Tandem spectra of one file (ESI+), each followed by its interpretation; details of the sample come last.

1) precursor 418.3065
110.0714:100 <C5H8N3+>|156.0770:72 <C6H10N3O2+>|418.3067:30 <C24H40N3O3+ (precursor)>|372.3013:5 <C23H38N3O+>|157.0809:5|111.0747:4|83.0606:3|95.0606:3|93.0450:2|373.3032:2
ID: Likely formula C24H39N3O3 ([M+H]+, ion C24H40N3O3+). Class: Carboxylic acids and derivatives. Elutes at 298 s.

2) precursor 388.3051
132.0656:100 <C5H10NO3+>|388.3067:75 <C21H42NO5+ (precursor)>|86.0602:62 <C4H8NO+>|370.2968:28 <C21H40NO4+>|88.0766:25 <C4H10NO+>|95.0865:16 <C7H11+>|81.0706:14 <C6H9+>|90.0559:13 <C3H8NO2+>|342.3026:9|352.2896:7
ID: Likely formula C21H41NO5 ([M+H]+, ion C21H42NO5+). Elutes at 288 s.

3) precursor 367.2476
293.2106:100 <C18H29O3+>|367.2465:46 <C21H35O5+ (precursor)>|294.2139:26|99.0805:15 <C6H11O+>|97.1012:13 <C7H13+>|81.0700:11 <C6H9+>|125.0961:10 <C8H13O+>|275.2007:9 <C18H27O2+>|107.0855:9 <C8H11+>|189.1124:8 <C9H17O4+>
ID: The ion is C21H35O5+. Elutes at 293 s.

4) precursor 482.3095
140.0683:100 <C5H11NNaO2+>|482.3087:62 <C24H45NNaO7+ (precursor)>|362.2664:55 <C20H37NNaO3+>|320.2569:15 <C18H35NNaO2+>|363.2769:12 <C22H37NO3+•>|446.2974:11|143.0334:10 <C6H7O4+>|141.0724:6|392.2854:4|408.1783:3
ID: The ion is C24H45NNaO7+. This ion alone may not settle the call. Elutes at 281 s.

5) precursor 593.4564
177.0547:100 <C10H9O3+>|195.0653:35 <C10H11O4+>|145.0285:19 <C9H5O2+>|178.0581:12|95.0856:8 <C7H11+>|81.0701:7 <C6H9+>|109.1013:6 <C8H13+>|149.1326:5 <C11H17+>|135.1169:4 <C10H15+>|196.0686:4
ID: The ion is C39H61O4+. Class: Steroids and steroid derivatives. Elutes at 320 s.

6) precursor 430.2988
166.0534:100 <C5H12NO3S+>|366.3005:95 <C22H40NO3+>|367.3039:26|75.0266:21|149.0268:17 <C5H9O3S+>|320.2946:15 <C21H38NO+>|169.0261:13|112.9998:8|102.0550:6 <C4H8NO2+>|167.0570:6
ID: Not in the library, but it fragments like FA 18:1 amide of methionine offset by +15.9949 = +O. That gives C23H43NO4S ([M+H]+). Treat the relationship as a lead only. Elutes at 324 s.

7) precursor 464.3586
446.3484:100 <C24H48NO6+>|428.3374:74 <C24H46NO5+>|326.3053:49 <C20H40NO2+>|284.2948:39 <C18H38NO+>|447.3510:37|308.2942:35|464.3587:35 <C24H50NO7+ (precursor)>|84.0810:31 <C5H10N+>|429.3407:29|410.3279:25 <C24H44NO4+>
ID: Likely formula C24H49NO7 ([M+H]+, ion C24H50NO7+). Elutes at 297 s.

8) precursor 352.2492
352.2490:100 <C20H34NO4+ (precursor)>|292.2268:52 <C18H30NO2+>|293.2160:37|310.2374:27 <C18H32NO3+>|154.1228:25 <C9H16NO+>|81.0701:25 <C6H9+>|95.0856:20 <C7H11+>|230.1440:19|107.0857:18 <C8H11+>|140.1435:18 <C9H18N+>
ID: The ion is C20H34NO4+. Elutes at 306 s.

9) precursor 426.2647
426.2650:100 <C21H41NNaO4S+ (precursor)>|362.2669:45 <C20H37NNaO3+>|188.0351:16|313.2731:12 <C19H37O3+>|363.2699:11|95.0857:11 <C7H11+>|87.0805:9 <C5H11O+>|166.0540:9 <C5H12NO3S+>|169.0264:8|81.0700:8 <C6H9+>
ID: Likely formula C21H41NO4S ([M+Na]+, ion C21H41NNaO4S+). Class: Carboxylic acids and derivatives. Elutes at 321 s.
Structure candidates for C21H41NO4S [M+Na]+, most likely first: 2-(hexadecanoylamino)-4-methylsulfinylbutanoic acid, CCCCCCCCCCCCCCCC(=O)NC(CCS(C)=O)C(=O)O (in silico): 0.12; something else: 0.88

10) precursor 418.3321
164.1071:100 <C10H14NO+>|418.3317:68 <C26H44NO3+ (precursor)>|298.2734:49 <C18H36NO2+>|280.2630:47 <C18H34NO+>|105.0699:38 <C8H9+>|95.0856:17 <C7H11+>|81.0700:15 <C6H9+>|281.2668:12|165.1106:12|299.2768:12
ID: The ion is C26H44NO3+. Elutes at 319 s.

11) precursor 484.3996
484.3999:100 <C28H54NO5+ (precursor)>|230.1752:95 <C12H24NO3+>|298.2736:41 <C18H36NO2+>|280.2631:38 <C18H34NO+>|198.1490:17 <C11H20NO2+>|231.1787:16|95.0855:14 <C7H11+>|299.2769:11|81.0701:11 <C6H9+>|281.2667:9
ID: Ion formula probably C28H54NO5+. Elutes at 323 s.

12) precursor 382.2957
120.0656:100 <C4H10NO3+>|102.0551:38 <C4H8NO2+>|95.0856:12 <C7H11+>|147.1169:11 <C11H15+>|81.0701:10 <C6H9+>|161.1326:9 <C12H17+>|109.1013:9 <C8H13+>|135.1169:8 <C10H15+>|121.1012:5 <C9H13+>|121.0692:5
ID: The ion is C22H40NO4+. Elutes at 324 s.

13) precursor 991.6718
184.0733:100 <C5H15NO4P+>|104.1070:89 <C5H14NO+>|496.3397:54|497.3430:15|86.0965:15 <C5H12N+>|478.3293:11|124.9999:5 <C2H6O4P+>|185.0769:5|105.1103:4|479.3329:3
ID: The ion is C48H101N2O14P2+. Class: Glycerophospholipids. Elutes at 308 s.

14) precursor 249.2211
249.2212:100 <C17H29O+ (precursor)>|151.1118:41 <C10H15O+>|81.0701:35 <C6H9+>|95.0856:30 <C7H11+>|81.0336:27 <C5H5O+>|95.0492:24 <C6H7O+>|93.0700:21 <C7H9+>|109.1013:20 <C8H13+>|107.0856:15 <C8H11+>|79.0545:14 <C6H7+>
ID: The ion is C17H29O+. Elutes at 317 s.

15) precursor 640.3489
337.2737:100 <C21H37O3+>|556.3054:40 <C28H47NO8P+>|188.0920:36 <C8H14NO4+>|122.0601:32 <C7H8NO+>|338.2772:29|140.0708:27 <C7H10NO2+>|538.2922:26 <C28H45NO7P+>|220.0371:19 <C7H11NO5P+>|152.0708:19 <C8H10NO2+>|81.0701:18 <C6H9+>
ID: Likely formula C29H54NO12P ([M+H]+, ion C29H55NO12P+). Elutes at 297 s.
Structure candidates for C29H54NO12P [M+H]+, most likely first: CCCCCC=CCC=CCCCCCCCC(=O)OCC(O)COP(=O)(O)OCCNCC1(O)OCC(O)C(O)C1O: 0.39; CCCCCC=CCC=CCCCCCCCC(=O)OC(CO)COP(=O)(O)OCCNCC1(O)OCC(O)C(O)C1O: 0.27; Hexosyl LPE 18:2, CCCCCC=CCC=CCCCCCCCC(=O)OC(CO)COP(=O)(O)OCCNC1OC(CO)C(O)C(O)C1O: 0.06; something else: 0.28

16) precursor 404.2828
340.2848:100 <C20H38NO3+>|166.0534:96 <C5H12NO3S+>|341.2882:27|75.0266:25|149.0268:20 <C5H9O3S+>|294.2786:18 <C19H36NO+>|102.0550:7 <C4H8NO2+>|167.0567:6|295.2818:4|148.0791:4
ID: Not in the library, but it fragments like Met-C16:0 (CCCCCCCCCCCCCCCC(=O)NC(CCSC)C(=O)O) offset by +15.9949 = +O. Ion C21H42NO4S+, neutral C21H41NO4S. The scaffold is a hypothesis. Elutes at 321 s.

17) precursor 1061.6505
104.1071:100 <C5H14NO+>|483.2484:50|542.3217:45|146.9820:17 <C2H5NaO4P+>|543.3252:13|484.2526:13|86.0966:13 <C5H12N+>|105.1107:5|337.2789:4|313.2794:3
ID: The ion is C52H100N2NaO14P2+. Class: Glycerophospholipids. Elutes at 303 s.

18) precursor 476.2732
119.0855:100 <C9H11+>|335.2577:79 <C21H35O3+>|437.1932:50|135.0804:28 <C9H11O+>|336.2610:22|95.0855:14 <C7H11+>|81.0700:13 <C6H9+>|107.0855:11 <C8H11+>|93.0699:9 <C7H9+>|120.0888:9
ID: The ion is C23H43NO7P+. Class: Glycerophospholipids. Elutes at 290 s.

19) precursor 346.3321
346.3319:100 <C20H44NO3+ (precursor)>|328.3207:48 <C20H42NO2+>|310.3098:47 <C20H40NO+>|311.3130:13|329.3248:13|95.0857:10 <C7H11+>|81.0701:9 <C6H9+>|298.3095:9 <C19H40NO+>|292.2993:7 <C20H38N+>|97.1013:6 <C7H13+>
ID: Likely formula C20H43NO3 ([M+H]+, ion C20H44NO3+). Elutes at 313 s.

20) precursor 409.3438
84.0810:100 <C5H10N+>|409.3427:24 <C24H45N2O3+ (precursor)>|130.0863:10 <C6H12NO2+>|322.3102:9 <C21H40NO+>|346.3109:9 <C23H40NO+>|147.1129:7 <C6H15N2O2+>|85.0843:6|129.1022:4|393.3847:4|347.3139:3
ID: Likely formula C24H44N2O3 ([M+H]+, ion C24H45N2O3+). Class: Carboxylic acids and derivatives. Elutes at 301 s.

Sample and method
Sample origin: Zea mays
Mass spectrometer: Q-Exactive
Preparation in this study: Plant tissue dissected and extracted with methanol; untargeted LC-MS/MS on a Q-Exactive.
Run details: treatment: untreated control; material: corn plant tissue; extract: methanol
Project: Corn-Bacillus Interaction V
